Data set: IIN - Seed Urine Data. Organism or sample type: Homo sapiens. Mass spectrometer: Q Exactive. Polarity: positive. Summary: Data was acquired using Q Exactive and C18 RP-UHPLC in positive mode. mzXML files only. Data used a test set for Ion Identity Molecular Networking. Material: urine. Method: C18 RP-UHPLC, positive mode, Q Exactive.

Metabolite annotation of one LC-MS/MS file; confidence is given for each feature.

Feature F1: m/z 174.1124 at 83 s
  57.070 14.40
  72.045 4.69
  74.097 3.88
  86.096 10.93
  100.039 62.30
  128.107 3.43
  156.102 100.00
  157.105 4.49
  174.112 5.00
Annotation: C8H16NO3+; most likely C8H15NO3 as [M+H]+. No structure assigned. (p = 0.99).
Peaks:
174.112 precursor
156.102 C8H14NO2+ (loss of H2O)
100.039 C4H6NO2+ (loss of C4H10O)
86.096 C5H12N+ (loss of C3H4O3)
72.045 C3H6NO+
57.070 C4H9+
Possible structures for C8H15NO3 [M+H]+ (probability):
4-(butylamino)-4-oxobutanoic acid, CCCCNC(=O)CCC(=O)O (10%)
none of these (90%)

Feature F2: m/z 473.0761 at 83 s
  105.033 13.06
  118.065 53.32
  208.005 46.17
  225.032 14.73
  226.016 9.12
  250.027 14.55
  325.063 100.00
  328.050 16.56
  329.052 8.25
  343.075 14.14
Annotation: Unassigned.

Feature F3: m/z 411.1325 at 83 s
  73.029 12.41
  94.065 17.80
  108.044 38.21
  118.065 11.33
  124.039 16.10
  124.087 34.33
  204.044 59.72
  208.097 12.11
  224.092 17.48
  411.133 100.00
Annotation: C17H23N4O6S+; most likely C17H22N4O6S as [M+H]+. No structure assigned. Likely class: Benzene and substituted derivatives. (p = 0.95).
Peaks:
411.133 precursor
224.092 C11H14NO4+
208.097 C11H14NO3+
124.087 C6H10N3+
124.039 C6H6NO2+
118.065 C8H8N+
108.044 C6H6NO+
94.065 C6H8N+
73.029 C3H5O2+
Possible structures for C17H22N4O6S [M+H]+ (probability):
Cc1cc(C)nc(NS(=O)(=O)c2ccc(NC3OCC(O)C(O)C3O)cc2)n1 (in silico) (22%)
none of these (78%)

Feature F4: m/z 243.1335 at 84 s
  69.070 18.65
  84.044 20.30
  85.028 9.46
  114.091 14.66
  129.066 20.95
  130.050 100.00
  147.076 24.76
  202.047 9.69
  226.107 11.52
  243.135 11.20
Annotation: Ion formula C11H19N2O4+; adduct and structure open. Likely class: Carboxylic acids and derivatives. (p = 1.00).
Peaks:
243.135 precursor
226.107 C11H16NO4+ (loss of NH3)
147.076 C5H11N2O3+ (loss of C6H8O)
130.050 C5H8NO3+
129.066 C5H9N2O2+
114.091 C6H12NO+
85.028 C4H5O2+
84.044 C4H6NO+
69.070 C5H9+

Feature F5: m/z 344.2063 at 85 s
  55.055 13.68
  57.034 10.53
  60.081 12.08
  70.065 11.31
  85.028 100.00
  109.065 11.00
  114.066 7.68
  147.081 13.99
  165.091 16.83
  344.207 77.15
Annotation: [M+H]+ of CAR 10:2;O2, C17H29NO6 (rule-based lipid annotation). The places of the oxygens and of any double bond are not determined.
Peaks:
344.207 precursor
165.091 C10H13O2+
147.081 C10H11O+
109.065 C7H9O+
85.028 C4H5O2+
70.065 C4H8N+
60.081 C3H10N+
57.034 C3H5O+
55.055 C4H7+

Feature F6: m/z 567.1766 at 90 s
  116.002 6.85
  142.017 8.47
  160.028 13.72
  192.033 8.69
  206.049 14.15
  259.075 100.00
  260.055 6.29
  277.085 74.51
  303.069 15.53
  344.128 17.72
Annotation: Unassigned.

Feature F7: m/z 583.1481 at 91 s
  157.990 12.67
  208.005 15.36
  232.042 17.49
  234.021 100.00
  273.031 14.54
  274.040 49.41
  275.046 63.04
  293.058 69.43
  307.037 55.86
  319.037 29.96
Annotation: No annotation.

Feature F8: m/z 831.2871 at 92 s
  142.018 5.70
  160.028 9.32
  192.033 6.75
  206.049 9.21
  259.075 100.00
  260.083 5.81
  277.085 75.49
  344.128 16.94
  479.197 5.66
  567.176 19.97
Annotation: No annotation.

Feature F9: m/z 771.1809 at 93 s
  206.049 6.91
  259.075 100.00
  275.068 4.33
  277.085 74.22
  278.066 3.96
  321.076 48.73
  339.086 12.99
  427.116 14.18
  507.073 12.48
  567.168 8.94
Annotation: Unknown.

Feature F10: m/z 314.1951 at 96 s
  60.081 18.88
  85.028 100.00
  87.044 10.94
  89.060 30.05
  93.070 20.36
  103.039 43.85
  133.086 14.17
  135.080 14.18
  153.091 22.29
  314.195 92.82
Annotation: Fragments are those of a acylcarnitine. Mass fits CAR 9:2;O, C16H27NO5, as [M+H]+. The places of the oxygens and of any double bond are not determined.
Peaks:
314.195 precursor
153.091 C9H13O2+
135.080 C9H11O+
133.086 C6H13O3+
103.039 C4H7O3+
93.070 C7H9+
89.060 C4H9O2+
87.044 C4H7O2+
85.028 C4H5O2+
60.081 C3H10N+

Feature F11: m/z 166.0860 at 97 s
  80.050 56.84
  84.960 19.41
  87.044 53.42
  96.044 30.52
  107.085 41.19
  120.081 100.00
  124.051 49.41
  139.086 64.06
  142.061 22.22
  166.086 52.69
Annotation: Ion formula C9H12NO2+; adduct and structure open. (p = 1.00).
Peaks:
166.086 precursor
120.081 C8H10N+ (loss of CH2O2)
107.085 C8H11+ (loss of CHNO2)
96.044 C5H6NO+ (loss of C4H6O)
87.044 C4H7O2+ (loss of C5H5N)
80.050 C5H6N+ (loss of C4H6O2)

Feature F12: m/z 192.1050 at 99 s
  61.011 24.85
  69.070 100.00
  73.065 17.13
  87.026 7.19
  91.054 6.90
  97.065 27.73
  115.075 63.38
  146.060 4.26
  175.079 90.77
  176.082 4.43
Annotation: Ion formula C8H18NO2S+; adduct and structure open. (p = 1.00).
Peaks:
175.079 C8H15O2S+ (loss of NH3)
115.075 C6H11O2+ (loss of C2H7NS)
97.065 C6H9O+ (loss of C2H9NOS)
91.054 C7H7+
87.026 C4H7S+
73.065 C4H9O+
69.070 C5H9+
61.011 C2H5S+

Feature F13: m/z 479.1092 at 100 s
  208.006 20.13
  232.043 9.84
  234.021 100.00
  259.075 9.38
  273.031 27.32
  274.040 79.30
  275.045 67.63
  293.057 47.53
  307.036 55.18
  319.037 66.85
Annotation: Unassigned.

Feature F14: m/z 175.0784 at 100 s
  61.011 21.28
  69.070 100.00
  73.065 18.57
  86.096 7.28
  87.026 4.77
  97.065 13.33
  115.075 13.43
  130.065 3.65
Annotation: Ion formula C8H15O2S+; adduct and structure open. (p = 0.94).
Peaks:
115.075 C6H11O2+ (loss of C2H4S)
97.065 C6H9O+ (loss of C2H6OS)
87.026 C4H7S+ (loss of C4H8O2)
73.065 C4H9O+
69.070 C5H9+
61.011 C2H5S+

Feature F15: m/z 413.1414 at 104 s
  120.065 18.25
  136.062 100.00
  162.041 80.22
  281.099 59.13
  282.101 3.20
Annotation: Neutral formula C15H20N6O8 ([M+H]+); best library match N6-Threonylcarbamoyladenosine, SMILES CC(O)C(NC(=O)Nc1ncnc2c1ncn2C1OC(CO)C(O)C1O)C(=O)O.
Peaks:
281.099 C10H13N6O4+ (*n1cnc2c(NC(=O)NC(C(=O)O)C(C)O)ncnc21)
162.041 C6H4N5O+
136.062 C5H6N5+ protonated adenine
120.065 C4H10NO3+ (*NC(C(=O)O)C(C)O)

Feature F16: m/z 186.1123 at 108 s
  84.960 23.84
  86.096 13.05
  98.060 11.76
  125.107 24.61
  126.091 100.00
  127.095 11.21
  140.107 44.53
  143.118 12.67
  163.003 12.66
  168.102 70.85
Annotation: Ion formula C9H16NO3+; adduct and structure open. Possibly formed in the source. (p = 1.00).
Peaks:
168.102 C9H14NO2+ (loss of H2O)
140.107 C8H14NO+ (loss of CH2O2)
126.091 C7H12NO+ (loss of C2H4O2)
98.060 C5H8NO+ (loss of C4H8O2)
86.096 C5H12N+

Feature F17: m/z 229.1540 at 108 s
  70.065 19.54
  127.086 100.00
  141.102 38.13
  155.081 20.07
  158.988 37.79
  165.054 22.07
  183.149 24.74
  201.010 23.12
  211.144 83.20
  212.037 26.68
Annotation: C11H21N2O3+; most likely C11H20N2O3 as [M+H]+. No structure assigned. Likely class: Carboxylic acids and derivatives. (p = 0.95).
Peaks:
211.144 C11H19N2O2+ (loss of H2O)
183.149 C10H19N2O+ (loss of CH2O2)
155.081 C7H11N2O2+ (loss of C4H10O)
141.102 C7H13N2O+ (loss of C4H8O2)
127.086 C6H11N2O+
70.065 C4H8N+

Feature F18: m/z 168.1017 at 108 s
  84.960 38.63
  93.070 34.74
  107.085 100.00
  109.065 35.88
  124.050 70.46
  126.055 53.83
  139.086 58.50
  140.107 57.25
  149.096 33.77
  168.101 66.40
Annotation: Ion formula C9H14NO2+; adduct and structure open. Possibly formed in the source. (p = 0.90).
Peaks:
168.101 precursor
140.107 C8H14NO+ (loss of CO)
126.055 C6H8NO2+ (loss of C3H6)
109.065 C7H9O+ (loss of C2H5NO)
107.085 C8H11+ (loss of CH3NO2)
93.070 C7H9+ (loss of C2H5NO2)

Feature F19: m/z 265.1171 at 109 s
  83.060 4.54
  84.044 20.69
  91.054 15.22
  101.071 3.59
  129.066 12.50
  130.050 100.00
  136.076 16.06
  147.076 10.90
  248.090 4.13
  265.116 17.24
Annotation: [M+H]+, C13H16N2O4, NC(=O)CCC(NC(=O)Cc1ccccc1)C(=O)O, Phenylacetylglutamine [level 2].
Peaks:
265.116 precursor
147.076 C5H11N2O3+ (*NC(CCC(N)=O)C(=O)O)
136.076 C8H10NO+ (*NC(=O)Cc1ccccc1)
130.050 C5H8NO3+ (*C(CCC(N)=O)C(=O)O)
129.066 C5H9N2O2+
101.071 C4H9N2O+
91.054 C7H7+ benzyl/tropylium
84.044 C4H6NO+
83.060 C4H7N2+

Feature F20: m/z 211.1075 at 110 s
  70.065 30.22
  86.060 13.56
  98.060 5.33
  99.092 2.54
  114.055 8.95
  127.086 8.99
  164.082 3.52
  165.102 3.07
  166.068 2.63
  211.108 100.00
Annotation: Ion formula C10H15N2O3+; adduct and structure open. (p = 1.00).
Peaks:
211.108 precursor
165.102 C9H13N2O+ (loss of CH2O2)
127.086 C6H11N2O+ (loss of C4H4O2)
114.055 C5H8NO2+ (loss of C5H7NO)
99.092 C5H11N2+
98.060 C5H8NO+
86.060 C4H8NO+
70.065 C4H8N+
Possible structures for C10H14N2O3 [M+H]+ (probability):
Cyclic-Pro-hyp, O=C1C2CC(O)CN2C(=O)C2CCCN12 (28%)
Pelopurin A, O=C1C2CCCN2C(=O)C2(O)CCCN12 (4%)
O=C1C2C(O)CCN2C(=O)C2CCCN12 (in silico) (4%)
none of these (64%)

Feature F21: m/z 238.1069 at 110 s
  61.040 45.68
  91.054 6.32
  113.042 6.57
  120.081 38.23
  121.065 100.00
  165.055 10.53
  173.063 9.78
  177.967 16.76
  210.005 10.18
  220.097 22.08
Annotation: C12H16NO4+; most likely C12H15NO4 as [M+H]+. No structure assigned. (p = 0.94).
Peaks:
220.097 C12H14NO3+ (loss of H2O)
165.055 C9H9O3+ (loss of C3H7NO)
121.065 C8H9O+
120.081 C8H10N+
91.054 C7H7+
Possible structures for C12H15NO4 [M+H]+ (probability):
phenylacetylthreonine, CC(O)C(NC(=O)Cc1ccccc1)C(=O)O (19%)
none of these (81%)

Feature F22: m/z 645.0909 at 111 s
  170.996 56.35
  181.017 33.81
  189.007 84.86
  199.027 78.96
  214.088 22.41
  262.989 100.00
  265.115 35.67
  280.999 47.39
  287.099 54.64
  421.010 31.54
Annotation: No annotation.

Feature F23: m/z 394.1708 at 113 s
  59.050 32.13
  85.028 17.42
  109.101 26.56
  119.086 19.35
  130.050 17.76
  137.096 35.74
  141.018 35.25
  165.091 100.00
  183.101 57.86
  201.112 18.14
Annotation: C16H28NO10+; most likely C16H24O10 as [M+NH4]+. No structure assigned. (p = 0.95).
Peaks:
201.112 C10H17O4+
183.101 C10H15O3+
165.091 C10H13O2+
141.018 C6H5O4+
137.096 C9H13O+
119.086 C9H11+
109.101 C8H13+
85.028 C4H5O2+
59.050 C3H7O+

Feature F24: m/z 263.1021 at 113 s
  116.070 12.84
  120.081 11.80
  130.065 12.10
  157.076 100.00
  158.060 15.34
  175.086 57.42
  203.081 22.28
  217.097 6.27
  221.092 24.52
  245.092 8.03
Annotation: Ion formula C13H15N2O4+; adduct and structure open. (p = 1.00).
Peaks:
245.092 C13H13N2O3+ (loss of H2O)
221.092 C11H13N2O3+ (loss of C2H2O)
217.097 C12H13N2O2+ (loss of CH2O2)
203.081 C11H11N2O2+ (loss of C2H4O2)
175.086 C10H11N2O+ (loss of C3H4O3)
158.060 C10H8NO+
157.076 C10H9N2+
130.065 C9H8N+
120.081 C8H10N+
116.070 C5H10NO2+

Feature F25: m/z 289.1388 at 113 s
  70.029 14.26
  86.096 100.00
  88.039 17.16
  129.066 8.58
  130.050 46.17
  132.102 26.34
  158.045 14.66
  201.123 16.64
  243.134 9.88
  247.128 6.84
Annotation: C12H21N2O6+; most likely C12H20N2O6 as [M+H]+. No structure assigned. Likely class: Carboxylic acids and derivatives. (p = 0.99).
Peaks:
247.128 C10H19N2O5+ (loss of C2H2O)
243.134 C11H19N2O4+ (loss of CH2O2)
201.123 C9H17N2O3+ (loss of C3H4O3)
158.045 C6H8NO4+
132.102 C6H14NO2+
130.050 C5H8NO3+
129.066 C5H9N2O2+
88.039 C3H6NO2+
86.096 C5H12N+
70.029 C3H4NO+

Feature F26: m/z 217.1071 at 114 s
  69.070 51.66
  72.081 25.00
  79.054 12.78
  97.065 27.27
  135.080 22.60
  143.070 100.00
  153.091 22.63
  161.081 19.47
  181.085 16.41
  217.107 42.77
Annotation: Tentative composition C10H17O5+. (p = 0.81).
Peaks:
217.107 precursor
181.085 C10H13O3+ (loss of 2 H2O)
161.081 C7H13O4+ (loss of C3H4O)
153.091 C9H13O2+ (loss of CH2O2 + H2O)
143.070 C7H11O3+ (loss of C3H6O2)
135.080 C9H11O+ (loss of CH6O4)
97.065 C6H9O+
79.054 C6H7+
69.070 C5H9+

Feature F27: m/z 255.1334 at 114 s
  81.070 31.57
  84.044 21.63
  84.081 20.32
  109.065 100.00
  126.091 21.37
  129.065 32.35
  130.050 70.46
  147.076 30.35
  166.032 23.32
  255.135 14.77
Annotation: C12H19N2O4+; most likely C12H18N2O4 as [M+H]+. No structure assigned. Likely class: Carboxylic acids and derivatives. (p = 0.98).
Peaks:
255.135 precursor
147.076 C5H11N2O3+
130.050 C5H8NO3+
129.065 C5H9N2O2+
126.091 C7H12NO+
109.065 C7H9O+
84.081 C5H10N+
84.044 C4H6NO+
81.070 C6H9+

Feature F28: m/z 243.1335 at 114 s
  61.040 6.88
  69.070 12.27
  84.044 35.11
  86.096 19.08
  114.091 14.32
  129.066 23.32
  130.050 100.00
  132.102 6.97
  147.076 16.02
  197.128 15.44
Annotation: C11H19N2O4+; most likely C11H18N2O4 as [M+H]+. No structure assigned. Likely class: Carboxylic acids and derivatives. (p = 0.74).
Peaks:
197.128 C10H17N2O2+ (loss of CH2O2)
147.076 C5H11N2O3+ (loss of C6H8O)
132.102 C6H14NO2+
130.050 C5H8NO3+
129.066 C5H9N2O2+
114.091 C6H12NO+
86.096 C5H12N+
84.044 C4H6NO+
69.070 C5H9+

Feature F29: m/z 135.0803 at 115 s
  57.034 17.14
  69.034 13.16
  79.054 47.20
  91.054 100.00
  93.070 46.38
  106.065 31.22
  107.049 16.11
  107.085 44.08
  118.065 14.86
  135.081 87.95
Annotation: Ion formula C9H11O+; adduct and structure open. (p = 1.00).
Peaks:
135.081 precursor
107.085 C8H11+ (loss of CO)
107.049 C7H7O+ (loss of C2H4)
93.070 C7H9+ (loss of C2H2O)
91.054 C7H7+ (loss of C2H4O)
79.054 C6H7+ (loss of C3H4O)
69.034 C4H5O+ (loss of C5H6)
57.034 C3H5O+ (loss of C6H6)

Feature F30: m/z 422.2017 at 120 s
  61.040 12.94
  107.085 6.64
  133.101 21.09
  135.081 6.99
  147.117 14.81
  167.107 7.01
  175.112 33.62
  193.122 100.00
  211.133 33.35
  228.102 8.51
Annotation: C18H32NO10+; most likely C18H28O10 as [M+NH4]+. No structure assigned. (p = 0.95).
Peaks:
228.102 C14H14NO2+
211.133 C12H19O3+
193.122 C12H17O2+
175.112 C12H15O+
167.107 C10H15O2+
147.117 C11H15+
135.081 C9H11O+
133.101 C10H13+
107.085 C8H11+
